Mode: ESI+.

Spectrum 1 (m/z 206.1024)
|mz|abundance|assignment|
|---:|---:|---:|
|82.066|10.7|C5H8N+ loss of C3H8O5|
|83.050|29.9|C5H7O+ loss of C3H9NO4|
|84.045|32.1|C4H6NO+ loss of C4H10O4|
|85.029|15.1|C4H5O2+ loss of C4H11NO3|
|86.061|10.5|C4H8NO+ loss of C4H8O4|
|98.060|8.4|C5H8NO+ loss of C3H8O4|
|110.060|24.7|C6H8NO+ loss of C2H8O4|
|111.044|59.3|C6H7O2+ loss of C2H9NO3|
|126.055|35.5|C6H8NO2+ loss of C2H8O3|
|128.071|100.0|C6H10NO2+ loss of C2H6O3|
|146.081|17.2|C6H12NO3+ loss of C2H4O2|
|152.071|13.9|C8H10NO2+ loss of 3 H2O|
|170.081|89.9|C8H12NO3+ loss of 2 H2O|
|188.092|29.1|C8H14NO4+ loss of H2O|
Assignment: Composition C8H16NO5+; not identified further. (p = 1.00). tR 0.8 min.

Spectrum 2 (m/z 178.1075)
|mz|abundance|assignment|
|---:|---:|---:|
|83.050|39.5|C5H7O+ loss of C2H9NO3|
|84.045|24.6||
|85.029|100.0|C4H5O2+ loss of C3H11NO2|
|85.065|17.9|C5H9O+ loss of C2H7NO3|
|86.061|18.0||
|87.045|59.6|C4H7O2+ loss of C3H9NO2|
|99.045|26.1|C5H7O2+ loss of C2H9NO2|
|101.060|25.9|C5H9O2+ loss of C2H7NO2|
|111.044|15.9|C6H7O2+ loss of CH9NO2|
|115.076|12.5|C6H11O2+ loss of CH5NO2|
|128.071|16.8||
|146.081|39.3||
|160.097|28.3|C7H14NO3+ loss of H2O|
|178.108|18.2|C7H16NO4+ precursor|
Assignment: Composition C7H16NO4+; not identified further. (p = 1.00). tR 0.8 min.

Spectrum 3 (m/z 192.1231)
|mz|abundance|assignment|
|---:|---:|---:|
|84.045|19.0|C4H6NO+ loss of C4H12O3|
|86.061|22.2|C4H8NO+ loss of C4H10O3|
|88.076|90.1|C4H10NO+ loss of C4H8O3|
|98.060|44.4|C5H8NO+ loss of C3H10O3|
|99.045|24.4|C5H7O2+ loss of C3H11NO2|
|100.076|22.9|C5H10NO+ loss of C3H8O3|
|102.055|27.8|C4H8NO2+ loss of C4H10O2|
|113.060|46.7|C6H9O2+ loss of C2H9NO2|
|118.087|50.9|C5H12NO2+ loss of C3H6O2|
|132.102|49.7|C6H14NO2+ loss of C2H4O2|
|142.086|21.0|C7H12NO2+ loss of CH6O2|
|160.097|91.2|C7H14NO3+ loss of CH4O|
|174.113|51.4|C8H16NO3+ loss of H2O|
|192.123|100.0|C8H18NO4+ precursor|
Assignment: Composition C8H18NO4+; not identified further. (p = 1.00). tR 0.8 min.

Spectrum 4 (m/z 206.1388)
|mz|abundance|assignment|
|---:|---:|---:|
|84.045|31.1|C4H6NO+ loss of C5H14O3|
|88.076|66.7|C4H10NO+ loss of C5H10O3|
|100.076|23.6|C5H10NO+ loss of C4H10O3|
|111.044|44.5|C6H7O2+ loss of C3H13NO2|
|112.076|34.3|C6H10NO+ loss of C3H10O3|
|113.060|52.4|C6H9O2+ loss of C3H11NO2|
|126.055|33.5|C6H8NO2+ loss of C3H12O2|
|128.071|70.9|C6H10NO2+ loss of C3H10O2|
|132.102|29.4|C6H14NO2+ loss of C3H6O2|
|170.081|49.6||
|174.113|63.0|C8H16NO3+ loss of CH4O|
|188.092|29.5||
|188.128|34.9|C9H18NO3+ loss of H2O|
|206.138|100.0|C9H20NO4+ precursor|
Assignment: Composition C9H20NO4+; not identified further. (p = 1.00). tR 0.8 min.

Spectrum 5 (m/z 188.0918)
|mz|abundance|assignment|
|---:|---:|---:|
|82.066|9.2|C5H8N+ loss of C3H6O4|
|83.050|24.2|C5H7O+ loss of C3H7NO3|
|84.045|100.0|C4H6NO+ loss of C4H8O3|
|85.029|27.5|C4H5O2+ loss of C4H9NO2|
|86.061|9.7|C4H8NO+ loss of C4H6O3|
|110.060|18.6|C6H8NO+ loss of C2H6O3|
|111.044|48.0|C6H7O2+ loss of C2H7NO2|
|112.076|9.3|C6H10NO+ loss of C2H4O3|
|126.055|76.7|C6H8NO2+ loss of C2H6O2|
|128.071|71.1|C6H10NO2+ loss of C2H4O2|
|129.055|11.0|C6H9O3+ loss of C2H5NO|
|146.081|15.6|C6H12NO3+ loss of C2H2O|
|170.081|24.7|C8H12NO3+ loss of H2O|
|188.092|21.3|C8H14NO4+ precursor|
Assignment: Composition C8H14NO4+; not identified further. Class: Organooxygen compounds. (p = 1.00) Possibly an in-source product of scan 1. tR 0.9 min.

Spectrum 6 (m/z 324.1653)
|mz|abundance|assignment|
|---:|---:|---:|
|83.050|11.4|C5H7O+|
|84.045|12.3|C4H6NO+|
|85.029|19.7|C4H5O2+|
|87.045|11.2|C4H7O2+|
|98.061|15.8|C5H8NO+|
|99.044|10.0|C5H7O2+|
|100.076|10.1|C5H10NO+|
|111.045|14.5|C6H7O2+|
|128.071|18.7|C6H10NO2+ loss of C7H16O6|
|130.086|14.2|C6H12NO2+ loss of C7H14O6|
|146.081|100.0|C6H12NO3+ loss of C7H14O5|
|160.097|34.8|C7H14NO3+ loss of C6H12O5|
|292.140|12.5|C12H22NO7+ loss of CH4O|
|306.156|12.0|C13H24NO7+ loss of H2O|
Assignment: Composition C13H26NO8+; not identified further. (p = 0.91). tR 0.9 min.

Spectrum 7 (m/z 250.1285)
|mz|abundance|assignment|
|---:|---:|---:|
|84.045|27.4|C4H6NO+ loss of C6H14O5|
|96.045|19.9|C5H6NO+ loss of C5H14O5|
|97.029|17.6|C5H5O2+ loss of C5H15NO4|
|104.071|17.4|C4H10NO2+ loss of C6H10O4|
|111.044|19.3|C6H7O2+ loss of C4H13NO4|
|126.055|63.0|C6H8NO2+ loss of C4H12O4|
|138.055|100.0|C7H8NO2+ loss of C3H12O4|
|140.071|25.2|C7H10NO2+ loss of C3H10O4|
|158.082|18.3|C7H12NO3+ loss of C3H8O3|
|168.066|26.6|C8H10NO3+ loss of C2H10O3|
|182.081|24.9|C9H12NO3+ loss of CH8O3|
|200.092|22.3|C9H14NO4+ loss of CH6O2|
|218.102|17.5||
|232.118|23.4|C10H18NO5+ loss of H2O|
Assignment: C10H20NO6+; most likely C10H19NO6 as [M+H]+. No structure assigned. (p = 0.96). tR 0.9 min.

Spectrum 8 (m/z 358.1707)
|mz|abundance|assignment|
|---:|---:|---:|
|75.045|27.5|C3H7O2+|
|85.029|100.0|C4H5O2+|
|87.045|60.5|C4H7O2+|
|97.029|38.4|C5H5O2+|
|99.045|35.1|C5H7O2+|
|101.060|18.9|C5H9O2+|
|111.045|30.6|C6H7O2+|
|127.039|38.9|C6H7O3+|
|129.055|22.0|C6H9O3+|
|145.050|36.9|C6H9O4+|
|159.065|35.5|C7H11O4+ loss of C6H17NO6|
|163.060|26.9|C6H11O5+ loss of C7H17NO5|
|177.077|19.9|C7H13O5+ loss of C6H15NO5|
|358.167|17.3||
Assignment: C13H28NO10+; most likely C13H24O10 as [M+NH4]+. No structure assigned. Class: Organooxygen compounds. (p = 0.96). tR 0.9 min.

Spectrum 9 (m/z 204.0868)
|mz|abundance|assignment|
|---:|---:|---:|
|83.050|4.9|C5H7O+ loss of C3H7NO4|
|84.045|68.3|C4H6NO+ loss of C4H8O4|
|87.068|10.6||
|97.029|5.5|C5H5O2+ loss of C3H9NO3|
|98.061|11.4|C5H8NO+ loss of C3H6O4|
|111.044|4.9|C6H7O2+ loss of C2H7NO3|
|126.055|100.0|C6H8NO2+ loss of C2H6O3|
|128.071|7.7|C6H10NO2+ loss of C2H4O3|
|138.055|25.3|C7H8NO2+ loss of CH6O3|
|144.066|13.9|C6H10NO3+ loss of C2H4O2|
|162.076|5.5|C6H12NO4+ loss of C2H2O|
|168.065|6.7|C8H10NO3+ loss of 2 H2O|
|186.078|5.8||
|204.086|10.0|C8H14NO5+ precursor|
Assignment: Composition C8H14NO5+; not identified further. May be an in-source fragment. (p = 1.00). tR 0.9 min.

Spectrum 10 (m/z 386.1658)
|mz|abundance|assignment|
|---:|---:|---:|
|83.050|54.2|C5H7O+|
|85.029|100.0|C4H5O2+|
|87.045|63.5|C4H7O2+|
|97.029|49.2|C5H5O2+|
|99.045|83.1|C5H7O2+|
|111.044|75.2|C6H7O2+|
|127.039|40.7|C6H7O3+|
|129.055|33.5|C6H9O3+|
|155.034|92.2|C7H7O4+|
|169.050|52.8|C8H9O4+|
|173.045|36.8|C7H9O5+|
|333.098|31.7||
|351.111|46.1||
|369.124|37.5||
Assignment: C14H28NO11+; most likely C14H24O11 as [M+NH4]+. No structure assigned. (p = 0.92). tR 0.9 min.

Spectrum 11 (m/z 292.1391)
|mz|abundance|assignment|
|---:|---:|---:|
|87.045|29.3|C4H7O2+|
|95.050|35.3|C6H7O+ loss of C6H15NO6|
|111.045|29.5|C6H7O2+ loss of C6H15NO5|
|116.071|100.0|C5H10NO2+ loss of C7H12O5|
|126.055|42.7|C6H8NO2+ loss of C6H14O5|
|130.086|49.0|C6H12NO2+ loss of C6H10O5|
|156.102|67.9|C8H14NO2+ loss of C4H8O5|
|183.066|30.2|C9H11O4+ loss of C3H11NO3|
|239.055|28.7||
|242.103|29.0|C11H16NO5+ loss of CH6O2|
|246.112|34.8||
|260.113|26.4|C11H18NO6+ loss of CH4O|
|274.107|48.8||
|274.129|57.6|C12H20NO6+ loss of H2O|
Assignment: C12H22NO7+; most likely C12H21NO7 as [M+H]+. No structure assigned. (p = 0.83). tR 1.0 min.
Chance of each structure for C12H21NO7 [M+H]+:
COC12COC(C(O)CO)C(O1)C(NC(C)=O)C(O)C2: 0.05
O=C(CNC1(C(=O)O)CCCC1)C(O)C(O)C(O)CO: 0.05
none of these: 0.90

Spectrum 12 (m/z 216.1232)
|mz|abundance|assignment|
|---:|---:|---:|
|83.050|31.1|C5H7O+ loss of C5H11NO3|
|97.065|38.7|C6H9O+ loss of C4H9NO3|
|98.061|40.0|C5H8NO+ loss of C5H10O3|
|100.076|33.4|C5H10NO+ loss of C5H8O3|
|110.061|45.5|C6H8NO+ loss of C4H10O3|
|124.076|58.3|C7H10NO+ loss of C3H8O3|
|125.060|74.4|C7H9O2+ loss of C3H9NO2|
|128.071|54.8|C6H10NO2+ loss of C4H8O2|
|142.086|100.0|C7H12NO2+ loss of C3H6O2|
|156.102|42.4|C8H14NO2+ loss of C2H4O2|
|157.086|44.4|C8H13O3+ loss of C2H5NO|
|184.097|43.9|C9H14NO3+ loss of CH4O|
|198.112|32.6||
|216.123|87.2|C10H18NO4+ precursor|
Assignment: Composition C10H18NO4+; not identified further. (p = 1.00). tR 1.0 min.

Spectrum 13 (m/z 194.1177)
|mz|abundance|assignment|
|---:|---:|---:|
|85.029|4.0|C4H5O2+ loss of C7H11N|
|99.044|4.6|C5H7O2+ loss of C6H9N|
|127.039|4.5||
|135.044|28.1|C8H7O2+ loss of C3H9N|
|142.978|3.1||
|148.076|11.3|C9H10NO+ loss of C2H6O|
|148.112|5.7|C10H14N+ loss of CH2O2|
|150.055|5.5|C8H8NO2+ loss of C3H8|
|150.091|7.6|C9H12NO+ loss of C2H4O|
|166.086|9.0|C9H12NO2+ loss of C2H4|
|170.973|6.2||
|176.071|8.8||
|176.106|14.3||
|194.117|100.0|C11H16NO2+ precursor|
Assignment: Composition C11H16NO2+; not identified further. (p = 0.99). tR 1.0 min.

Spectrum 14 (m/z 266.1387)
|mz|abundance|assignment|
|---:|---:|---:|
|99.045|3.5|C5H7O2+ loss of C9H13NO2|
|111.045|3.8|C6H7O2+ loss of C8H13NO2|
|113.023|3.2|C5H5O3+ loss of C9H15NO|
|127.039|3.4|C6H7O3+ loss of C8H13NO|
|139.039|5.1|C7H7O3+ loss of C7H13NO|
|202.087|3.1|C12H12NO2+ loss of C2H8O2|
|206.118|3.5|C12H16NO2+ loss of C2H4O2|
|213.076|3.1||
|220.097|3.3|C12H14NO3+ loss of C2H6O|
|220.134|5.1|C13H18NO2+ loss of CH2O2|
|248.055|3.0||
|248.089|7.1||
|248.130|13.0|C14H18NO3+ loss of H2O|
|266.139|100.0|C14H20NO4+ precursor|
Assignment: Composition C14H20NO4+; not identified further. (p = 1.00). tR 1.0 min.

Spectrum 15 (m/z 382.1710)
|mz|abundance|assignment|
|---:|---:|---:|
|84.045|15.9|C4H6NO+|
|98.061|17.4|C5H8NO+|
|111.044|14.3|C6H7O2+|
|126.055|63.9|C6H8NO2+|
|138.055|100.0|C7H8NO2+|
|140.071|21.1|C7H10NO2+|
|144.066|38.6|C6H10NO3+|
|158.081|15.7|C7H12NO3+|
|168.065|32.3|C8H10NO3+|
|182.081|30.9|C9H12NO3+|
|186.076|42.4|C8H12NO4+ loss of C7H16O6|
|200.092|35.0|C9H14NO4+ loss of C6H14O6|
|204.087|48.4|C8H14NO5+ loss of C7H14O5|
|218.103|18.9|C9H16NO5+ loss of C6H12O5|
Assignment: C15H28NO10+; most likely C15H27NO10 as [M+H]+. No structure assigned. (p = 0.98). tR 1.1 min.

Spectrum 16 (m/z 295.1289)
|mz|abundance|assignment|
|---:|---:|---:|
|84.045|5.4|C4H6NO+|
|126.055|19.6|C6H8NO2+ loss of C8H11NO3|
|138.055|10.2|C7H8NO2+ loss of C7H11NO3|
|218.102|10.4|C9H16NO5+ loss of C5H3N|
|221.118|5.2|C13H17O3+ loss of CH2N2O2|
|231.114|5.8|C13H15N2O2+ loss of CH2O2 + H2O|
|232.097|5.3|C13H14NO3+ loss of CH5NO2|
|249.125|8.3||
|259.108|5.7|C14H15N2O3+ loss of 2 H2O|
|277.082|13.1||
|277.119|30.0|C14H17N2O4+ loss of H2O|
|277.154|8.7||
|278.099|6.3||
|295.130|100.0|C14H19N2O5+ precursor|
Assignment: Composition C14H19N2O5+; not identified further. (p = 1.00). tR 1.1 min.

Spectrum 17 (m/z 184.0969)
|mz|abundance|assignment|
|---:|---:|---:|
|82.066|18.2|C5H8N+ loss of C4H6O3|
|97.065|12.4|C6H9O+ loss of C3H5NO2|
|110.060|46.6|C6H8NO+ loss of C3H6O2|
|123.044|11.9|C7H7O2+ loss of C2H7NO|
|124.076|100.0|C7H10NO+ loss of C2H4O2|
|125.060|63.7|C7H9O2+ loss of C2H5NO|
|138.055|8.0|C7H8NO2+ loss of C2H6O|
|142.050|9.8|C6H8NO3+ loss of C3H6|
|142.086|80.1|C7H12NO2+ loss of C2H2O|
|152.071|8.3|C8H10NO2+ loss of CH4O|
|166.062|9.9||
|166.086|13.1|C9H12NO2+ loss of H2O|
|166.123|32.9||
|184.097|29.2|C9H14NO3+ precursor|
Assignment: Composition C9H14NO3+; not identified further. (p = 0.99). tR 1.1 min.

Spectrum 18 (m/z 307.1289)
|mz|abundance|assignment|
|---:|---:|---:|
|85.029|2.7|C4H5O2+|
|99.044|3.0|C5H7O2+|
|111.045|2.9|C6H7O2+ loss of C9H12N2O3|
|173.097|2.6|C12H13O+ loss of C3H6N2O4|
|245.130|3.9|C14H17N2O2+ loss of CH2O3|
|261.123|6.4||
|263.140|3.1|C14H19N2O3+ loss of CO2|
|263.174|4.3||
|275.135|3.0||
|289.081|3.2||
|289.118|11.7|C15H17N2O4+ loss of H2O|
|289.150|3.6||
|290.108|2.6||
|307.130|100.0|C15H19N2O5+ precursor|
Assignment: Composition C15H19N2O5+; not identified further. (p = 0.92). tR 1.1 min.

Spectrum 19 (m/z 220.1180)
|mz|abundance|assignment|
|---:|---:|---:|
|83.050|27.4|C5H7O+ loss of C4H11NO4|
|84.045|51.0|C4H6NO+ loss of C5H12O4|
|86.061|17.2|C4H8NO+ loss of C5H10O4|
|110.060|59.7|C6H8NO+ loss of C3H10O4|
|111.044|42.4|C6H7O2+ loss of C3H11NO3|
|114.055|16.6|C5H8NO2+ loss of C4H10O3|
|126.055|58.8|C6H8NO2+ loss of C3H10O3|
|128.071|100.0|C6H10NO2+ loss of C3H8O3|
|146.081|16.3|C6H12NO3+ loss of C3H6O2|
|152.071|30.1|C8H10NO2+ loss of CH8O3|
|160.097|14.8|C7H14NO3+ loss of C2H4O2|
|170.081|68.0|C8H12NO3+ loss of CH6O2|
|188.092|30.8|C8H14NO4+ loss of CH4O|
|202.107|27.0|C9H16NO4+ loss of H2O|
Assignment: C9H18NO5+; most likely C9H17NO5 as [M+H]+. No structure assigned. (p = 0.99). tR 1.1 min.

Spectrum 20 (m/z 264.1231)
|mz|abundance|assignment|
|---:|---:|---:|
|83.050|7.1|C5H7O+ loss of C9H11NO3|
|84.045|5.8|C4H6NO+ loss of C10H12O3|
|85.029|5.5|C4H5O2+ loss of C10H13NO2|
|104.071|5.0|C4H10NO2+ loss of C10H8O2|
|111.044|8.6|C6H7O2+ loss of C8H11NO2|
|126.055|4.8|C6H8NO2+ loss of C8H10O2|
|128.071|6.6|C6H10NO2+ loss of C8H8O2|
|144.066|13.5|C6H10NO3+ loss of C8H8O|
|155.034|11.3|C7H7O4+ loss of C7H11N|
|169.050|4.9|C8H9O4+ loss of C6H9N|
|218.117|4.8||
|232.117|5.8||
|246.112|8.4||
|264.124|100.0|C14H18NO4+ precursor|
Assignment: Composition C14H18NO4+; not identified further. (p = 1.00). tR 1.1 min.

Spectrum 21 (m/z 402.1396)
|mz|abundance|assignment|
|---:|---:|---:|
|85.029|27.1|C4H5O2+|
|99.045|35.3|C5H7O2+|
|127.040|28.8|C6H7O3+|
|159.066|31.0|C7H11O4+|
|191.092|27.3|C8H15O5+|
|257.082|34.8|C15H13O4+ loss of C2H11NO6|
|275.092|37.2|C15H15O5+ loss of C2H9NO5|
|303.087|56.4|C16H15O6+ loss of CH9NO4|
|321.097|70.0|C16H17O7+ loss of CH7NO3|
|339.109|43.1|C16H19O8+ loss of CH5NO2|
|349.093|78.1|C17H17O8+ loss of 2 H2O + NH3|
|367.065|28.4||
|367.104|100.0|C17H19O9+ loss of H2O + NH3|
|385.114|56.9|C17H21O10+ loss of NH3|
Assignment: C17H24NO10+; most likely C17H20O10 as [M+NH4]+. No structure assigned. (p = 0.97). tR 1.1 min.

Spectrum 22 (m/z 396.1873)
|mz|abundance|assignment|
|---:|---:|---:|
|83.050|25.8|C5H7O+|
|84.045|27.3|C4H6NO+|
|98.061|26.0|C5H8NO+|
|125.060|100.0|C7H9O2+|
|126.055|87.4|C6H8NO2+|
|138.055|56.3|C7H8NO2+|
|140.071|46.4|C7H10NO2+|
|141.055|30.9|C7H9O3+|
|158.081|45.9|C7H12NO3+|
|182.081|74.0|C9H12NO3+|
|200.092|80.2|C9H14NO4+ loss of C7H16O6|
|218.102|46.3|C9H16NO5+ loss of C7H14O5|
|378.126|25.5||
|379.106|24.0||
Assignment: C16H30NO10+; most likely C16H29NO10 as [M+H]+. No structure assigned. Class: Organooxygen compounds. (p = 0.94). tR 1.2 min.

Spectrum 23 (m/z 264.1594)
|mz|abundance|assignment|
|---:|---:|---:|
|83.050|3.9|C5H7O+ loss of C10H15NO2|
|84.045|3.8|C4H6NO+ loss of C11H16O2|
|85.029|3.3|C4H5O2+ loss of C11H17NO|
|111.044|5.3|C6H7O2+ loss of C9H15NO|
|126.055|3.5|C6H8NO2+ loss of C9H14O|
|128.071|4.2|C6H10NO2+ loss of C9H12O|
|144.066|16.7|C6H10NO3+ loss of C9H12|
|155.034|16.5||
|169.050|5.8||
|218.117|3.3|C13H16NO2+ loss of C2H6O|
|229.070|3.5||
|232.118|4.0||
|246.112|9.7||
|264.160|100.0|C15H22NO3+ precursor|
Assignment: Composition C15H22NO3+; not identified further. (p = 0.95). tR 1.2 min.

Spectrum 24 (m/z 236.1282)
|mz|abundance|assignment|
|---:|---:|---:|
|84.045|2.4|C4H6NO+ loss of C9H12O2|
|126.055|4.1|C6H8NO2+ loss of C7H10O|
|138.055|2.8|C7H8NO2+ loss of C6H10O|
|141.055|1.8|C7H9O3+ loss of C6H9N|
|162.091|2.1|C10H12NO+ loss of C3H6O2|
|168.066|2.7|C8H10NO3+ loss of C5H8|
|176.106|2.7||
|190.086|2.5||
|190.121|2.8||
|192.102|2.0|C11H14NO2+ loss of C2H4O|
|201.076|2.8||
|218.081|5.6||
|218.118|7.6|C13H16NO2+ loss of H2O|
|236.128|100.0|C13H18NO3+ precursor|
Assignment: Composition C13H18NO3+; not identified further. (p = 1.00). tR 1.2 min.

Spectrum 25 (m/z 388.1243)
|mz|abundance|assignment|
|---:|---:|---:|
|245.081|23.7|C14H13O4+ loss of C2H9NO6|
|261.077|31.3|C14H13O5+ loss of C2H9NO5|
|279.088|22.0|C14H15O6+ loss of C2H7NO4|
|289.071|32.4|C15H13O6+ loss of CH9NO4|
|289.108|21.2||
|307.082|66.4|C15H15O7+ loss of CH7NO3|
|307.118|25.1||
|317.103|20.8||
|325.093|44.1|C15H17O8+ loss of CH5NO2|
|335.077|56.2|C16H15O8+ loss of 2 H2O + NH3|
|335.113|48.3||
|353.087|100.0|C16H17O9+ loss of H2O + NH3|
|353.124|35.9||
|371.093|47.8||
Assignment: C16H22NO10+; most likely C16H18O10 as [M+NH4]+. No structure assigned. (p = 0.92). tR 1.2 min.

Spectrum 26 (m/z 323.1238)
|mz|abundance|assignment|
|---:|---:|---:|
|138.055|4.5|C7H8NO2+ loss of C8H11NO4|
|173.097|4.3|C12H13O+ loss of C3H6N2O5|
|259.107|5.5|C11H17NO6+•|
|260.092|5.2|C14H14NO4+ loss of CH5NO2|
|261.124|9.0|C14H17N2O3+ loss of CH2O3|
|263.102|5.8||
|277.118|11.6||
|278.103|4.2|C14H16NO5+ loss of CH3NO|
|279.136|5.3||
|287.103|8.9|C15H15N2O4+ loss of 2 H2O|
|305.113|36.0|C15H17N2O5+ loss of H2O|
|305.149|9.4||
|306.099|9.0|C15H16NO6+ loss of NH3|
|323.124|100.0|C15H19N2O6+ precursor|
Assignment: Composition C15H19N2O6+; not identified further. (p = 1.00). tR 1.2 min.

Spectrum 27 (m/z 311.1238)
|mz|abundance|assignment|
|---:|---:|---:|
|136.076|7.3|C8H10NO+ loss of C6H9NO5|
|207.076|6.2|C10H11N2O3+ loss of C4H8O3|
|209.118|6.8|C12H17O3+ loss of C2H2N2O3|
|247.111|10.5||
|248.093|6.2|C13H14NO4+ loss of CH5NO2|
|249.124|7.3|C13H17N2O3+ loss of CH2O3|
|265.119|13.3|C13H17N2O4+ loss of CH2O2|
|266.103|6.9|C13H16NO5+ loss of CH3NO|
|275.103|20.9|C14H15N2O4+ loss of 2 H2O|
|276.088|6.7|C14H14NO5+ loss of H2O + NH3|
|293.113|52.4|C14H17N2O5+ loss of H2O|
|293.148|9.0||
|294.099|11.1|C14H16NO6+ loss of NH3|
|311.125|100.0|C14H19N2O6+ precursor|
Assignment: C14H19N2O6+; most likely C14H18N2O6 as [M+H]+. No structure assigned. (p = 0.85). tR 1.2 min.

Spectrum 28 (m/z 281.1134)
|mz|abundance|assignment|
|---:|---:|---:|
|125.060|8.5|C7H9O2+ loss of C6H8N2O3|
|147.080|6.4|C10H11O+ loss of C3H6N2O4|
|152.071|5.8|C8H10NO2+ loss of C5H7NO3|
|218.082|7.2|C12H12NO3+ loss of CH5NO2|
|219.114|8.3|C12H15N2O2+ loss of CH2O3|
|221.094|6.5|C11H13N2O3+ loss of C2H4O2|
|235.111|12.4||
|236.093|5.9|C12H14NO4+ loss of CH3NO|
|245.006|10.0||
|245.130|20.8||
|263.104|37.1|C13H15N2O4+ loss of H2O|
|263.140|32.5||
|264.087|8.3|C13H14NO5+ loss of NH3|
|281.115|100.0|C13H17N2O5+ precursor|
Assignment: Composition C13H17N2O5+; not identified further. (p = 0.99). tR 1.3 min.

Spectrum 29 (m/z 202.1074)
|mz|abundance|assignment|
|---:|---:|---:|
|83.050|31.6|C5H7O+ loss of C4H9NO3|
|84.045|100.0|C4H6NO+ loss of C5H10O3|
|97.065|25.4|C6H9O+ loss of C3H7NO3|
|98.061|64.0|C5H8NO+ loss of C4H8O3|
|99.045|48.9|C5H7O2+ loss of C4H9NO2|
|110.061|36.2|C6H8NO+ loss of C3H8O3|
|111.045|38.3|C6H7O2+ loss of C3H9NO2|
|125.060|49.7|C7H9O2+ loss of C2H7NO2|
|126.055|77.1|C6H8NO2+ loss of C3H8O2|
|128.071|51.2|C6H10NO2+ loss of C3H6O2|
|140.071|50.1|C7H10NO2+ loss of C2H6O2|
|142.086|60.8|C7H12NO2+ loss of C2H4O2|
|184.097|27.8|C9H14NO3+ loss of H2O|
|202.107|42.0|C9H16NO4+ precursor|
Assignment: Composition C9H16NO4+; not identified further. (p = 1.00). tR 1.3 min.

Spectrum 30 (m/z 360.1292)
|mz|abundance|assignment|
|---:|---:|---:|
|187.076|18.0|C12H11O2+ loss of C3H11NO7|
|205.086|21.7|C12H13O3+ loss of C3H9NO6|
|233.082|25.9|C13H13O4+ loss of C2H9NO5|
|251.091|27.0||
|261.075|38.9||
|261.113|17.4||
|279.086|60.7|C14H15O6+ loss of CH7NO3|
|289.072|20.2|C15H13O6+ loss of H9NO3|
|297.098|50.1|C14H17O7+ loss of CH5NO2|
|307.082|64.7|C15H15O7+ loss of 2 H2O + NH3|
|307.117|23.4||
|325.092|100.0|C15H17O8+ loss of H2O + NH3|
|325.127|24.5||
|343.103|36.6|C15H19O9+ loss of NH3|
Assignment: C15H22NO9+; most likely C15H18O9 as [M+NH4]+. No structure assigned. (p = 0.95). tR 1.3 min.

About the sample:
Source given for the study: environmental samples
Instrument: Q Exactive
Preparation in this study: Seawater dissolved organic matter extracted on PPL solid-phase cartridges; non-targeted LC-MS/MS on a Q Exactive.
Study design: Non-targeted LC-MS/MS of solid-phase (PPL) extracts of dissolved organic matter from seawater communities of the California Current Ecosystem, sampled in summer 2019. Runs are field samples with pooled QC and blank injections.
Extract: PPL solid-phase extraction
Setting: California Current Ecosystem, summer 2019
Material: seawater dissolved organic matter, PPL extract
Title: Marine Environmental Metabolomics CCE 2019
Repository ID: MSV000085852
